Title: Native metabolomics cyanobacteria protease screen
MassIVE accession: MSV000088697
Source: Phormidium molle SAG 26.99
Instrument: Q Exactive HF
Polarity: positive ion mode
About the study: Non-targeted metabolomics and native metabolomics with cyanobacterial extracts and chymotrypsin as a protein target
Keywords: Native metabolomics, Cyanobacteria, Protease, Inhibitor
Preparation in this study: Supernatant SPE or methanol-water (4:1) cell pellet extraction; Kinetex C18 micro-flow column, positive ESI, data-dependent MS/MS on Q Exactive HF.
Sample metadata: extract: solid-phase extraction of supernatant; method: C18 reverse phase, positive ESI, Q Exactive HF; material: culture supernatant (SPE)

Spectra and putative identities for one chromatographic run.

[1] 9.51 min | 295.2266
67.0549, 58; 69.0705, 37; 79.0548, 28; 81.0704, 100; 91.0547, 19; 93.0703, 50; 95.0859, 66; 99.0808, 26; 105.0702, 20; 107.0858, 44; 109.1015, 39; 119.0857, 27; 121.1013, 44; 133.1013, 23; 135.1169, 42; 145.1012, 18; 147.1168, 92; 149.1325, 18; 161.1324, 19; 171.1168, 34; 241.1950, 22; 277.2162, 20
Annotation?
Composition C18H31O3+; not identified further.
Fragment ions: m/z 67.0549 C5H7+ | m/z 69.0705 C5H9+ | m/z 79.0548 C6H7+ | m/z 81.0704 C6H9+ | m/z 91.0547 C7H7+ | m/z 93.0703 C7H9+ | m/z 95.0859 C7H11+ | m/z 99.0808 C6H11O+ | m/z 105.0702 C8H9+ | m/z 107.0858 C8H11+ | m/z 109.1015 C8H13+ | m/z 119.0857 C9H11+ | m/z 121.1013 C9H13+ | m/z 133.1013 C10H13+ | m/z 135.1169 C10H15+ | m/z 145.1012 C11H13+ | m/z 147.1168 C11H15+ | m/z 149.1325 C11H17+ | m/z 161.1324 C12H17+ | m/z 241.1950 C18H25+ loss of 3 H2O | m/z 277.2162 C18H29O2+ loss of H2O

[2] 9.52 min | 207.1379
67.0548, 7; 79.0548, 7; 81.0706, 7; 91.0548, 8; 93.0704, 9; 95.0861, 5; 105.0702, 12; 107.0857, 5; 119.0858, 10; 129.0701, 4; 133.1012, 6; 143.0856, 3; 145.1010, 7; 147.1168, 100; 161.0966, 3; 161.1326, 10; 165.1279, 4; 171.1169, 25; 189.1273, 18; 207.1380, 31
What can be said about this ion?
Composition C13H19O2+; not identified further.
Fragment ions: m/z 67.0548 C5H7+ | m/z 79.0548 C6H7+ | m/z 81.0706 C6H9+ | m/z 91.0548 C7H7+ | m/z 93.0704 C7H9+ | m/z 95.0861 C7H11+ | m/z 105.0702 C8H9+ | m/z 107.0857 C8H11+ | m/z 119.0858 C9H11+ loss of C4H8O2 | m/z 133.1012 C10H13+ loss of C3H6O2 | m/z 145.1010 C11H13+ loss of C2H6O2 | m/z 147.1168 C11H15+ loss of C2H4O2 | m/z 161.1326 C12H17+ loss of CH2O2 | m/z 171.1169 C13H15+ loss of 2 H2O | m/z 189.1273 C13H17O+ loss of H2O | m/z 207.1380 C13H19O2+ precursor

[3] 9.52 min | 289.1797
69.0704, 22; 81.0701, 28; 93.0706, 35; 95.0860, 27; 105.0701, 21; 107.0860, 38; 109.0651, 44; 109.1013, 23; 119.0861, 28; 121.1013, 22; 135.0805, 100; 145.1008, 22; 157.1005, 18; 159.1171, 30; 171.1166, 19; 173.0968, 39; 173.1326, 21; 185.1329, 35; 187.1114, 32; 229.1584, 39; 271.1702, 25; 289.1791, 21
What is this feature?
Composition C18H25O3+; not identified further.
Fragment ions: m/z 69.0704 C5H9+ | m/z 81.0701 C6H9+ | m/z 93.0706 C7H9+ | m/z 95.0860 C7H11+ | m/z 105.0701 C8H9+ | m/z 107.0860 C8H11+ | m/z 109.0651 C7H9O+ | m/z 109.1013 C8H13+ | m/z 119.0861 C9H11+ | m/z 121.1013 C9H13+ | m/z 135.0805 C9H11O+ | m/z 145.1008 C11H13+ | m/z 159.1171 C12H15+ | m/z 171.1166 C13H15+ | m/z 173.0968 C12H13O+ | m/z 173.1326 C13H17+ | m/z 185.1329 C14H17+ | m/z 187.1114 C13H15O+ | m/z 229.1584 C16H21O+ loss of C2H4O2 | m/z 271.1702 C18H23O2+ loss of H2O | m/z 289.1791 C18H25O3+ precursor

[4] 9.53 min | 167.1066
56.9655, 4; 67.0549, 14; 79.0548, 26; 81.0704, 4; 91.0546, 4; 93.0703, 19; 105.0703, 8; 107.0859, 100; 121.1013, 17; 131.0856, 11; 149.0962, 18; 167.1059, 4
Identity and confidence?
Composition C10H15O2+; not identified further.
Fragment ions: m/z 67.0549 C5H7+ | m/z 79.0548 C6H7+ loss of C4H8O2 | m/z 93.0703 C7H9+ loss of C3H6O2 | m/z 105.0703 C8H9+ loss of C2H6O2 | m/z 107.0859 C8H11+ loss of C2H4O2 | m/z 121.1013 C9H13+ loss of CH2O2 | m/z 131.0856 C10H11+ loss of 2 H2O | m/z 149.0962 C10H13O+ loss of H2O | m/z 167.1059 C10H15O2+ precursor

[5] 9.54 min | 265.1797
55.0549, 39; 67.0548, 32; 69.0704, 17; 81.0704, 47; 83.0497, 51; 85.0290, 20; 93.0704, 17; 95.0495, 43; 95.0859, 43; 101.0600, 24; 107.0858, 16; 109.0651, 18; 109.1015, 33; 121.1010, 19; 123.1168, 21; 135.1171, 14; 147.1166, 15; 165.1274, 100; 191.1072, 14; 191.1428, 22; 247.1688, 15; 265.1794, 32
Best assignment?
Composition C16H25O3+; not identified further.
Fragment ions: m/z 55.0549 C4H7+ | m/z 67.0548 C5H7+ | m/z 69.0704 C5H9+ | m/z 81.0704 C6H9+ | m/z 83.0497 C5H7O+ | m/z 85.0290 C4H5O2+ | m/z 93.0704 C7H9+ | m/z 95.0495 C6H7O+ | m/z 95.0859 C7H11+ | m/z 101.0600 C5H9O2+ | m/z 107.0858 C8H11+ | m/z 109.0651 C7H9O+ | m/z 109.1015 C8H13+ | m/z 121.1010 C9H13+ | m/z 123.1168 C9H15+ | m/z 135.1171 C10H15+ | m/z 147.1166 C11H15+ | m/z 165.1274 C11H17O+ | m/z 191.1072 C12H15O2+ loss of C4H10O | m/z 191.1428 C13H19O+ loss of C3H6O2 | m/z 265.1794 C16H25O3+ precursor

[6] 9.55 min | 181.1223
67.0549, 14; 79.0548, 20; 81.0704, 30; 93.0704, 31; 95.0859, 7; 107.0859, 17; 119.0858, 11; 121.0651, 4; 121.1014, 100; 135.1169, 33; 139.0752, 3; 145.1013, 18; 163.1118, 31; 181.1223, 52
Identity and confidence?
Ion C11H17O2+, likely [M+H]+ of C11H16O2; structure open.
Fragment ions: m/z 67.0549 C5H7+ | m/z 79.0548 C6H7+ | m/z 81.0704 C6H9+ | m/z 93.0704 C7H9+ loss of C4H8O2 | m/z 95.0859 C7H11+ loss of C4H6O2 | m/z 107.0859 C8H11+ loss of C3H6O2 | m/z 119.0858 C9H11+ loss of C2H6O2 | m/z 121.1014 C9H13+ loss of C2H4O2 | m/z 135.1169 C10H15+ loss of CH2O2 | m/z 145.1013 C11H13+ loss of 2 H2O | m/z 163.1118 C11H15O+ loss of H2O | m/z 181.1223 C11H17O2+ precursor

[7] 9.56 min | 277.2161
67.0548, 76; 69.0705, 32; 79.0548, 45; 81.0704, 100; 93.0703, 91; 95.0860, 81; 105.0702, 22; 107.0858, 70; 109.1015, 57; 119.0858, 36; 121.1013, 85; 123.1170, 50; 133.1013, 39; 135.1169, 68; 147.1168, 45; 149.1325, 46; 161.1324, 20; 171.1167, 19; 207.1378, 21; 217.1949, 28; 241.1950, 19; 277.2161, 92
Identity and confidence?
Composition C18H29O2+; not identified further. Co-elutes with 1, which gives this ion as a fragment: possibly formed in the source.
Fragment ions: m/z 67.0548 C5H7+ | m/z 69.0705 C5H9+ | m/z 79.0548 C6H7+ | m/z 81.0704 C6H9+ | m/z 93.0703 C7H9+ | m/z 95.0860 C7H11+ | m/z 105.0702 C8H9+ | m/z 107.0858 C8H11+ | m/z 109.1015 C8H13+ | m/z 119.0858 C9H11+ | m/z 121.1013 C9H13+ | m/z 123.1170 C9H15+ | m/z 133.1013 C10H13+ | m/z 135.1169 C10H15+ | m/z 147.1168 C11H15+ | m/z 149.1325 C11H17+ | m/z 161.1324 C12H17+ | m/z 207.1378 C13H19O2+ loss of C5H10 | m/z 217.1949 C16H25+ loss of C2H4O2 | m/z 241.1950 C18H25+ loss of 2 H2O | m/z 277.2161 C18H29O2+ precursor

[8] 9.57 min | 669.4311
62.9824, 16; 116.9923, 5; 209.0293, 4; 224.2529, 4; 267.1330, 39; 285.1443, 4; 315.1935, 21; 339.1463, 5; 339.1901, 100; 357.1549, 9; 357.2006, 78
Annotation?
Unassigned.

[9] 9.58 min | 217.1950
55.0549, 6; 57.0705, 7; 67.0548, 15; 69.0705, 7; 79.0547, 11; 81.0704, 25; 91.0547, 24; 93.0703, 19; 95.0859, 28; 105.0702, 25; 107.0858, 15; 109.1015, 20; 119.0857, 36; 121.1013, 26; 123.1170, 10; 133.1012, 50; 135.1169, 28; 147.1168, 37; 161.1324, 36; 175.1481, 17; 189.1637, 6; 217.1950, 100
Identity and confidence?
Composition C16H25+; not identified further.
Fragment ions: m/z 55.0549 C4H7+ | m/z 57.0705 C4H9+ | m/z 67.0548 C5H7+ | m/z 69.0705 C5H9+ | m/z 79.0547 C6H7+ | m/z 81.0704 C6H9+ | m/z 91.0547 C7H7+ | m/z 93.0703 C7H9+ | m/z 95.0859 C7H11+ | m/z 105.0702 C8H9+ | m/z 107.0858 C8H11+ | m/z 109.1015 C8H13+ | m/z 119.0857 C9H11+ loss of C7H14 | m/z 121.1013 C9H13+ loss of C7H12 | m/z 123.1170 C9H15+ loss of C7H10 | m/z 133.1012 C10H13+ loss of C6H12 | m/z 135.1169 C10H15+ loss of C6H10 | m/z 147.1168 C11H15+ loss of C5H10 | m/z 161.1324 C12H17+ loss of C4H8 | m/z 175.1481 C13H19+ loss of C3H6 | m/z 189.1637 C14H21+ loss of C2H4 | m/z 217.1950 C16H25+ precursor

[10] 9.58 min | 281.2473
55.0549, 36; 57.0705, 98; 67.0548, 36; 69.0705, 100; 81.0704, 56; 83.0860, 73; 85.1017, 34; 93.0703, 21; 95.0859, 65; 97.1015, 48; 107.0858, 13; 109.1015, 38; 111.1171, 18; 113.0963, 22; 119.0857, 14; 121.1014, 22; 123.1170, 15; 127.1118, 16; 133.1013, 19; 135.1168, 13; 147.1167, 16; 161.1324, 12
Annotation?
Composition C18H33O2+; not identified further. Class: Fatty Acyls.
Fragment ions: m/z 55.0549 C4H7+ | m/z 57.0705 C4H9+ | m/z 67.0548 C5H7+ | m/z 69.0705 C5H9+ | m/z 81.0704 C6H9+ | m/z 83.0860 C6H11+ | m/z 85.1017 C6H13+ | m/z 93.0703 C7H9+ | m/z 95.0859 C7H11+ | m/z 97.1015 C7H13+ | m/z 107.0858 C8H11+ | m/z 109.1015 C8H13+ | m/z 111.1171 C8H15+ | m/z 113.0963 C7H13O+ | m/z 119.0857 C9H11+ | m/z 121.1014 C9H13+ | m/z 123.1170 C9H15+ | m/z 127.1118 C8H15O+ | m/z 133.1013 C10H13+ | m/z 135.1168 C10H15+ | m/z 147.1167 C11H15+

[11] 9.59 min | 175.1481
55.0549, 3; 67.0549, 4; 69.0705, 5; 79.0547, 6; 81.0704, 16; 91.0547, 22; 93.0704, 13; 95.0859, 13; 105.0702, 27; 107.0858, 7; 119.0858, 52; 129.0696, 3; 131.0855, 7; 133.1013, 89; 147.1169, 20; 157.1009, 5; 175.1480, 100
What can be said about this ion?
Composition C13H19+; not identified further. Possibly an in-source product of 9.
Fragment ions: m/z 67.0549 C5H7+ | m/z 69.0705 C5H9+ | m/z 79.0547 C6H7+ loss of C7H12 | m/z 81.0704 C6H9+ loss of C7H10 | m/z 91.0547 C7H7+ loss of C6H12 | m/z 93.0704 C7H9+ loss of C6H10 | m/z 95.0859 C7H11+ loss of C6H8 | m/z 105.0702 C8H9+ loss of C5H10 | m/z 107.0858 C8H11+ loss of C5H8 | m/z 119.0858 C9H11+ loss of C4H8 | m/z 131.0855 C10H11+ loss of C3H8 | m/z 133.1013 C10H13+ loss of C3H6 | m/z 147.1169 C11H15+ loss of C2H4 | m/z 175.1480 C13H19+ precursor

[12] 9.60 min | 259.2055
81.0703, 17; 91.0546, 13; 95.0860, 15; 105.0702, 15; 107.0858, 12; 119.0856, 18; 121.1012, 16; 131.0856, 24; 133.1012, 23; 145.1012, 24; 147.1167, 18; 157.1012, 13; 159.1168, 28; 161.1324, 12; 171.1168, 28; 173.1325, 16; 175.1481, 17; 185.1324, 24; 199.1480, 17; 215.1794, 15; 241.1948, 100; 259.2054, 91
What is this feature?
Composition C18H27O+; not identified further. Class: Fatty Acyls.
Fragment ions: m/z 81.0703 C6H9+ | m/z 91.0546 C7H7+ | m/z 95.0860 C7H11+ | m/z 105.0702 C8H9+ | m/z 107.0858 C8H11+ | m/z 119.0856 C9H11+ | m/z 121.1012 C9H13+ | m/z 131.0856 C10H11+ | m/z 133.1012 C10H13+ | m/z 145.1012 C11H13+ | m/z 147.1167 C11H15+ | m/z 157.1012 C12H13+ | m/z 159.1168 C12H15+ | m/z 161.1324 C12H17+ loss of C6H10O | m/z 171.1168 C13H15+ loss of C5H12O | m/z 173.1325 C13H17+ loss of C5H10O | m/z 175.1481 C13H19+ loss of C5H8O | m/z 185.1324 C14H17+ loss of C4H10O | m/z 199.1480 C15H19+ loss of C3H8O | m/z 215.1794 C16H23+ loss of C2H4O | m/z 241.1948 C18H25+ loss of H2O | m/z 259.2054 C18H27O+ precursor

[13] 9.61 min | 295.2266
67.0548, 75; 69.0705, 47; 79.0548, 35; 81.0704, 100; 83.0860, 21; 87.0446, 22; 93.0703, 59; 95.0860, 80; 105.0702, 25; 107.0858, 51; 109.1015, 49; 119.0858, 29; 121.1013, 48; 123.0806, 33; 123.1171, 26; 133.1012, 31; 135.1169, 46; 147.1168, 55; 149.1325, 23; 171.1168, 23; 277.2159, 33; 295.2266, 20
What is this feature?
Composition C18H31O3+; not identified further.
Fragment ions: m/z 67.0548 C5H7+ | m/z 69.0705 C5H9+ | m/z 79.0548 C6H7+ | m/z 81.0704 C6H9+ | m/z 83.0860 C6H11+ | m/z 87.0446 C4H7O2+ | m/z 93.0703 C7H9+ | m/z 95.0860 C7H11+ | m/z 105.0702 C8H9+ | m/z 107.0858 C8H11+ | m/z 109.1015 C8H13+ | m/z 119.0858 C9H11+ | m/z 121.1013 C9H13+ | m/z 123.0806 C8H11O+ | m/z 123.1171 C9H15+ | m/z 133.1012 C10H13+ | m/z 135.1169 C10H15+ | m/z 147.1168 C11H15+ | m/z 149.1325 C11H17+ | m/z 295.2266 C18H31O3+ precursor

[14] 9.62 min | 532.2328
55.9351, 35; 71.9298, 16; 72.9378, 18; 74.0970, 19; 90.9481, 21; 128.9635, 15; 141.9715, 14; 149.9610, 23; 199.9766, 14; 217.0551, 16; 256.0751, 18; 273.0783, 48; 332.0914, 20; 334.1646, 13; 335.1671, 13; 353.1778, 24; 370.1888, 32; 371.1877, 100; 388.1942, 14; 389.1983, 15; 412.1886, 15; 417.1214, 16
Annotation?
No confident match or formula.

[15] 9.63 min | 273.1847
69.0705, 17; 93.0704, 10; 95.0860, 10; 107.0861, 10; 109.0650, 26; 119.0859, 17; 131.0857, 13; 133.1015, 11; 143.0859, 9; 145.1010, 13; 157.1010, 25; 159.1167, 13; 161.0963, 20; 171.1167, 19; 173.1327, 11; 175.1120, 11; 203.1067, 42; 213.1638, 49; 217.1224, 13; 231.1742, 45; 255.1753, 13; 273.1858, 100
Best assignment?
Composition C18H25O2+; not identified further.
Fragment ions: m/z 69.0705 C5H9+ | m/z 93.0704 C7H9+ | m/z 95.0860 C7H11+ | m/z 107.0861 C8H11+ | m/z 109.0650 C7H9O+ | m/z 119.0859 C9H11+ | m/z 131.0857 C10H11+ | m/z 133.1015 C10H13+ | m/z 143.0859 C11H11+ | m/z 145.1010 C11H13+ | m/z 157.1010 C12H13+ | m/z 159.1167 C12H15+ | m/z 161.0963 C11H13O+ | m/z 171.1167 C13H15+ | m/z 173.1327 C13H17+ | m/z 175.1120 C12H15O+ loss of C6H10O | m/z 203.1067 C13H15O2+ loss of C5H10 | m/z 213.1638 C16H21+ loss of C2H4O2 | m/z 217.1224 C14H17O2+ loss of C4H8 | m/z 231.1742 C16H23O+ loss of C2H2O | m/z 255.1753 C18H23O+ loss of H2O | m/z 273.1858 C18H25O2+ precursor

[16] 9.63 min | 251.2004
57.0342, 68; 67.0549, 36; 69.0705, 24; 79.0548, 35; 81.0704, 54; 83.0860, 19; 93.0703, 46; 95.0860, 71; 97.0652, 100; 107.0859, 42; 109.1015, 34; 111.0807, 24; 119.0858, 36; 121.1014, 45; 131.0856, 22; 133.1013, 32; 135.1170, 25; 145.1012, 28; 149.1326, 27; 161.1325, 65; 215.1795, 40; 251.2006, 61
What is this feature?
Composition C16H27O2+; not identified further.
Ranked candidates for C16H26O2 [M+H]+: hexadeca-6,10-diene-2,15-dione, CC(=O)CCCC=CCCC=CCCCC(C)=O, p=18% | not listed, p=82%
Fragment ions: m/z 57.0342 C3H5O+ | m/z 67.0549 C5H7+ | m/z 69.0705 C5H9+ | m/z 79.0548 C6H7+ | m/z 81.0704 C6H9+ | m/z 83.0860 C6H11+ | m/z 93.0703 C7H9+ | m/z 95.0860 C7H11+ | m/z 97.0652 C6H9O+ | m/z 107.0859 C8H11+ | m/z 109.1015 C8H13+ | m/z 111.0807 C7H11O+ | m/z 119.0858 C9H11+ | m/z 121.1014 C9H13+ | m/z 131.0856 C10H11+ | m/z 133.1013 C10H13+ | m/z 135.1170 C10H15+ | m/z 149.1326 C11H17+ | m/z 161.1325 C12H17+ loss of C4H10O2 | m/z 215.1795 C16H23+ loss of 2 H2O | m/z 251.2006 C16H27O2+ precursor

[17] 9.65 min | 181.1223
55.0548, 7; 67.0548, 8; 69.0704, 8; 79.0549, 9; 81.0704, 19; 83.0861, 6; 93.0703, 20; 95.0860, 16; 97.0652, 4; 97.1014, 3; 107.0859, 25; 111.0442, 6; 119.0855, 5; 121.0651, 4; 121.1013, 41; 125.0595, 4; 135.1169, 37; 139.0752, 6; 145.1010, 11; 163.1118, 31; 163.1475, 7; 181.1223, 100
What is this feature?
Neutral formula C11H16O2 ([M+H]+); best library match Dihydroactinidiolide, SMILES CC1(C)CCCC2(C)OC(=O)C=C12. Regioisomers cannot be ruled out by MS2.
Fragment ions: m/z 55.0548 C4H7+ | m/z 67.0548 C5H7+ | m/z 69.0704 C5H9+ | m/z 79.0549 C6H7+ | m/z 81.0704 C6H9+ | m/z 83.0861 C6H11+ loss of C5H6O2 | m/z 93.0703 C7H9+ loss of C4H8O2 | m/z 95.0860 C7H11+ loss of C4H6O2 | m/z 97.0652 C6H9O+ loss of C5H8O | m/z 107.0859 C8H11+ loss of C3H6O2 | m/z 111.0442 C6H7O2+ loss of C5H10 | m/z 119.0855 C9H11+ loss of C2H6O2 | m/z 121.0651 C8H9O+ loss of C3H8O | m/z 121.1013 C9H13+ loss of C2H4O2 | m/z 125.0595 C7H9O2+ loss of C4H8 | m/z 135.1169 C10H15+ loss of CH2O2 | m/z 139.0752 C8H11O2+ loss of C3H6 | m/z 145.1010 C11H13+ loss of 2 H2O | m/z 163.1118 C11H15O+ loss of H2O | m/z 181.1223 C11H17O2+ precursor

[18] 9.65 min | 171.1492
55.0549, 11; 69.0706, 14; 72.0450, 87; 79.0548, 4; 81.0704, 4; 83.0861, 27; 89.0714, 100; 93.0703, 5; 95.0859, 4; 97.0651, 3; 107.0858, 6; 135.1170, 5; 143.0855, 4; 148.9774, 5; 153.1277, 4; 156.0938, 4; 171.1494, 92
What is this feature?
Ion C9H19N2O+, likely [M+H]+ of C9H18N2O; structure open.
Ranked candidates for C9H18N2O [M+H]+: 3-Cyclohexyl-1,1-dimethylurea, CN(C)C(=O)NC1CCCCC1, p=37% | not listed, p=63%
Fragment ions: m/z 55.0549 C4H7+ | m/z 69.0706 C5H9+ | m/z 72.0450 C3H6NO+ loss of C6H13N | m/z 79.0548 C6H7+ loss of C3H12N2O | m/z 81.0704 C6H9+ loss of C3H10N2O | m/z 83.0861 C6H11+ loss of C3H8N2O | m/z 89.0714 C3H9N2O+ loss of C6H10 | m/z 93.0703 C7H9+ loss of C2H10N2O | m/z 95.0859 C7H11+ loss of C2H8N2O | m/z 107.0858 C8H11+ loss of CH8N2O | m/z 171.1494 C9H19N2O+ precursor

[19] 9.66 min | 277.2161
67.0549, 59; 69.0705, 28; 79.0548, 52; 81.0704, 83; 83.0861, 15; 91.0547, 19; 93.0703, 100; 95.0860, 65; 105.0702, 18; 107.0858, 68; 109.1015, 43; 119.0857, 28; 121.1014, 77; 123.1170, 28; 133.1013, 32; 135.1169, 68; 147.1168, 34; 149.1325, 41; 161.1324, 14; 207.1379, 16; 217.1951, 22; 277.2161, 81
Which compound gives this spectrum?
Composition C18H29O2+; not identified further.
Fragment ions: m/z 67.0549 C5H7+ | m/z 69.0705 C5H9+ | m/z 79.0548 C6H7+ | m/z 81.0704 C6H9+ | m/z 83.0861 C6H11+ | m/z 91.0547 C7H7+ | m/z 93.0703 C7H9+ | m/z 95.0860 C7H11+ | m/z 105.0702 C8H9+ | m/z 107.0858 C8H11+ | m/z 109.1015 C8H13+ | m/z 119.0857 C9H11+ | m/z 121.1014 C9H13+ | m/z 123.1170 C9H15+ | m/z 133.1013 C10H13+ | m/z 135.1169 C10H15+ | m/z 147.1168 C11H15+ | m/z 149.1325 C11H17+ | m/z 161.1324 C12H17+ | m/z 207.1379 C13H19O2+ loss of C5H10 | m/z 217.1951 C16H25+ loss of C2H4O2 | m/z 277.2161 C18H29O2+ precursor

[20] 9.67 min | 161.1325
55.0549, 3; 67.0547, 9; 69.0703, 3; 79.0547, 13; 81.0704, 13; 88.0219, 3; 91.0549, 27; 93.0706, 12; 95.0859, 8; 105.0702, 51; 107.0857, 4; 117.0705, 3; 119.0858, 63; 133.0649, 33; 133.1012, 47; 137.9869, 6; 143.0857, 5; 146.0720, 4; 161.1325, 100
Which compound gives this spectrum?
Composition C12H17+; not identified further.
Fragment ions: m/z 55.0549 C4H7+ | m/z 67.0547 C5H7+ loss of C7H10 | m/z 69.0703 C5H9+ loss of C7H8 | m/z 79.0547 C6H7+ loss of C6H10 | m/z 81.0704 C6H9+ loss of C6H8 | m/z 91.0549 C7H7+ loss of C5H10 | m/z 93.0706 C7H9+ loss of C5H8 | m/z 95.0859 C7H11+ loss of C5H6 | m/z 105.0702 C8H9+ loss of C4H8 | m/z 107.0857 C8H11+ loss of C4H6 | m/z 117.0705 C9H9+ loss of C3H8 | m/z 119.0858 C9H11+ loss of C3H6 | m/z 133.1012 C10H13+ loss of C2H4 | m/z 161.1325 C12H17+ precursor

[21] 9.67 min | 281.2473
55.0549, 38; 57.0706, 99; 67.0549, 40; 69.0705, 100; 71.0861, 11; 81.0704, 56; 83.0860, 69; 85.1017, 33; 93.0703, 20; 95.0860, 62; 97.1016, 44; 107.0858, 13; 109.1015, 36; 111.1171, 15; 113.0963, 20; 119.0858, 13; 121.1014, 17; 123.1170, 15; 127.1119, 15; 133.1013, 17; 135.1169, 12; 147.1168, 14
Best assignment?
Composition C18H33O2+; not identified further. Class: Fatty Acyls.
Fragment ions: m/z 55.0549 C4H7+ | m/z 57.0706 C4H9+ | m/z 67.0549 C5H7+ | m/z 69.0705 C5H9+ | m/z 71.0861 C5H11+ | m/z 81.0704 C6H9+ | m/z 83.0860 C6H11+ | m/z 85.1017 C6H13+ | m/z 93.0703 C7H9+ | m/z 95.0860 C7H11+ | m/z 97.1016 C7H13+ | m/z 107.0858 C8H11+ | m/z 109.1015 C8H13+ | m/z 111.1171 C8H15+ | m/z 113.0963 C7H13O+ | m/z 119.0858 C9H11+ | m/z 121.1014 C9H13+ | m/z 123.1170 C9H15+ | m/z 127.1119 C8H15O+ | m/z 133.1013 C10H13+ | m/z 135.1169 C10H15+ | m/z 147.1168 C11H15+

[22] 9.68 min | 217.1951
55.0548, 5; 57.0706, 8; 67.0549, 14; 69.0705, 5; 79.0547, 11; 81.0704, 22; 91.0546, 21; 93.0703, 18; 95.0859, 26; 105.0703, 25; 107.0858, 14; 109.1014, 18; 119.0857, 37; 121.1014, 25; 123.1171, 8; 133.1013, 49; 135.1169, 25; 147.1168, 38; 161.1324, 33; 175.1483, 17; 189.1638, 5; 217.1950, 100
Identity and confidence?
Composition C16H25+; not identified further.
Fragment ions: m/z 55.0548 C4H7+ | m/z 57.0706 C4H9+ | m/z 67.0549 C5H7+ | m/z 69.0705 C5H9+ | m/z 79.0547 C6H7+ | m/z 81.0704 C6H9+ | m/z 91.0546 C7H7+ | m/z 93.0703 C7H9+ | m/z 95.0859 C7H11+ | m/z 105.0703 C8H9+ | m/z 107.0858 C8H11+ | m/z 109.1014 C8H13+ | m/z 119.0857 C9H11+ loss of C7H14 | m/z 121.1014 C9H13+ loss of C7H12 | m/z 123.1171 C9H15+ loss of C7H10 | m/z 133.1013 C10H13+ loss of C6H12 | m/z 135.1169 C10H15+ loss of C6H10 | m/z 147.1168 C11H15+ loss of C5H10 | m/z 161.1324 C12H17+ loss of C4H8 | m/z 175.1483 C13H19+ loss of C3H6 | m/z 189.1638 C14H21+ loss of C2H4 | m/z 217.1950 C16H25+ precursor

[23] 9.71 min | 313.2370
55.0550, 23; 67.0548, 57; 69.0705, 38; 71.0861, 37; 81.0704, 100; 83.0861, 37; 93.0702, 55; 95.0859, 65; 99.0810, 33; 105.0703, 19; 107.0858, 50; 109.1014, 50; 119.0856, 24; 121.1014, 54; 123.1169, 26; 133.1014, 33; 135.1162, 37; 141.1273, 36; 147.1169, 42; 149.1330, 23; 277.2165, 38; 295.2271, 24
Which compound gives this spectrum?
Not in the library, but it fragments like FA 18:3;O offset by +18.0106 = +H2O. Ion formula C18H33O4+. Most simply water added: a hydrated form, or a less dehydrated ion of the same compound, position undetermined. The link is tentative.
Fragment ions: m/z 55.0550 C4H7+ | m/z 67.0548 C5H7+ | m/z 69.0705 C5H9+ | m/z 71.0861 C5H11+ | m/z 81.0704 C6H9+ | m/z 83.0861 C6H11+ | m/z 93.0702 C7H9+ | m/z 95.0859 C7H11+ | m/z 99.0810 C6H11O+ | m/z 105.0703 C8H9+ | m/z 107.0858 C8H11+ | m/z 109.1014 C8H13+ | m/z 119.0856 C9H11+ | m/z 121.1014 C9H13+ | m/z 123.1169 C9H15+ | m/z 133.1014 C10H13+ | m/z 135.1162 C10H15+ | m/z 141.1273 C9H17O+ | m/z 147.1169 C11H15+ | m/z 149.1330 C11H17+ | m/z 277.2165 C18H29O2+ loss of 2 H2O | m/z 295.2271 C18H31O3+ loss of H2O

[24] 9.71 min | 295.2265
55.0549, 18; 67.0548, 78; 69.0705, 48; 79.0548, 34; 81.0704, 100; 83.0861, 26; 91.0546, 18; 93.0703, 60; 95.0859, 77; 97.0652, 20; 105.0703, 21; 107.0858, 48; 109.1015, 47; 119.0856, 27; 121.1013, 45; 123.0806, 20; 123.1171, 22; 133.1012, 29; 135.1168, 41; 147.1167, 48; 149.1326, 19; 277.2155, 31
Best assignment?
Composition C18H31O3+; not identified further.
Fragment ions: m/z 55.0549 C4H7+ | m/z 67.0548 C5H7+ | m/z 69.0705 C5H9+ | m/z 79.0548 C6H7+ | m/z 81.0704 C6H9+ | m/z 83.0861 C6H11+ | m/z 91.0546 C7H7+ | m/z 93.0703 C7H9+ | m/z 95.0859 C7H11+ | m/z 97.0652 C6H9O+ | m/z 105.0703 C8H9+ | m/z 107.0858 C8H11+ | m/z 109.1015 C8H13+ | m/z 119.0856 C9H11+ | m/z 121.1013 C9H13+ | m/z 123.0806 C8H11O+ | m/z 123.1171 C9H15+ | m/z 133.1012 C10H13+ | m/z 135.1168 C10H15+ | m/z 147.1167 C11H15+ | m/z 149.1326 C11H17+

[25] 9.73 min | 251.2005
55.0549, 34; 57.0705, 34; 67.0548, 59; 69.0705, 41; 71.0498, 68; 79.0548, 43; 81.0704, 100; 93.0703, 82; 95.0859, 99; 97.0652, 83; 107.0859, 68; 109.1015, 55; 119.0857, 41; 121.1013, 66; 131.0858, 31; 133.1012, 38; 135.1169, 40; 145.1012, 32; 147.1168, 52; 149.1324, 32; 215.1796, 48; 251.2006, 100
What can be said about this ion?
Composition C16H27O2+; not identified further. Class: Fatty Acyls.
Fragment ions: m/z 55.0549 C4H7+ | m/z 57.0705 C4H9+ | m/z 67.0548 C5H7+ | m/z 69.0705 C5H9+ | m/z 71.0498 C4H7O+ | m/z 79.0548 C6H7+ | m/z 81.0704 C6H9+ | m/z 93.0703 C7H9+ | m/z 95.0859 C7H11+ | m/z 97.0652 C6H9O+ | m/z 107.0859 C8H11+ | m/z 109.1015 C8H13+ | m/z 119.0857 C9H11+ | m/z 121.1013 C9H13+ | m/z 131.0858 C10H11+ | m/z 133.1012 C10H13+ | m/z 135.1169 C10H15+ | m/z 147.1168 C11H15+ | m/z 149.1324 C11H17+ | m/z 215.1796 C16H23+ loss of 2 H2O | m/z 251.2006 C16H27O2+ precursor
